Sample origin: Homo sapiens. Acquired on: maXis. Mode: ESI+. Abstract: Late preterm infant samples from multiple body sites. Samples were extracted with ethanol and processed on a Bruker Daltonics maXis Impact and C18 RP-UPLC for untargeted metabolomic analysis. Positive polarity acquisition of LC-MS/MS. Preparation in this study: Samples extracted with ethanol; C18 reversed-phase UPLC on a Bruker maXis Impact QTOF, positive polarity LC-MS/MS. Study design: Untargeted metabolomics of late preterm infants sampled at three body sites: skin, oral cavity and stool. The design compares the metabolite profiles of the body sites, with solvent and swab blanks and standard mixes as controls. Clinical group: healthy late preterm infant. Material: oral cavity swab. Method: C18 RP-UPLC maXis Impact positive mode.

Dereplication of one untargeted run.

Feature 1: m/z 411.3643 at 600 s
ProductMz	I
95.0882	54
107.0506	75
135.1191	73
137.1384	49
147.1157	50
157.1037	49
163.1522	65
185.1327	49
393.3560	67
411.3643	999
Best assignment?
Composition C29H47O+; not identified further.
Candidates, with the chance of each: 15% C=C1CC(=C)C(O)CC1=CC=C1CCCC2(C)C1CCC2C(C)CCCC(C)(C)C as [M+H]+; 10% Lanosta-8,24-dien-3beta,23-diol, CC(C)=CC(O)CCC1CCC2(C)C3=C(CCC12C)C1(C)CCC(O)C(C)(C)C1CC3 as [M+H-H2O]+; 8% 24-allenyl-cholesterol, C=C=C(CCC(C)C1CCC2C3CC=C4CC(O)CCC4(C)C3CCC12C)C(C)C as [M+H]+; 67% something else
Peak assignments: 411.3643: C29H47O+ (precursor); 393.3560: C29H45+; 185.1327: C14H17+; 157.1037: C12H13+; 135.1191: C10H15+; 107.0506: C7H7O+

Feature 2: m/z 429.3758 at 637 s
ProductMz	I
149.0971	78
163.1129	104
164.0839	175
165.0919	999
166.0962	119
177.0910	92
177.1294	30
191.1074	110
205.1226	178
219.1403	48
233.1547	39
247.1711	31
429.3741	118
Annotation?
Ion C29H49O2+, likely [M+H]+ of C29H48O2; structure open.
Candidates for C29H48O2 [M+H]+, with the chance of each: 30% C=C(C)CCCC(C)CCCC(C)CCCC1(C)CCc2c(C)c(O)c(C)c(C)c2O1; 3% C=C(C)C(CCC(C)CCCC(C)C)CCC1(C)CCc2c(C)c(O)c(C)c(C)c2O1; 67% something else
Peak assignments: 429.3741: C29H49O2+ (precursor); 219.1403: C14H19O2+; 205.1226: C13H17O2+; 191.1074: C12H15O2+; 177.0910: C11H13O2+; 165.0919: C10H13O2+; 163.1129: C11H15O+; 149.0971: C10H13O+

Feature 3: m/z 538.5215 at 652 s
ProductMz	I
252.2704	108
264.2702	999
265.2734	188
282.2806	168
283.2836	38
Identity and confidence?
[M+H]+ of Cer 18:1;O2/16:0, C34H67NO3 (rule-based lipid annotation).
Peak assignments: 282.2806: C18H36NO+; 264.2702: C18H34N+; 252.2704: C17H34N+

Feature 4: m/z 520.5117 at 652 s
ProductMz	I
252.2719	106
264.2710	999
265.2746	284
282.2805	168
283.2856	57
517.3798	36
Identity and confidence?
Level 3: Cer 18:1;O2/16:0 | C34H67NO3 | [M+H-H2O]+.
Peak assignments: 282.2805: C18H36NO+; 264.2710: C18H34N+; 252.2719: C17H34N+
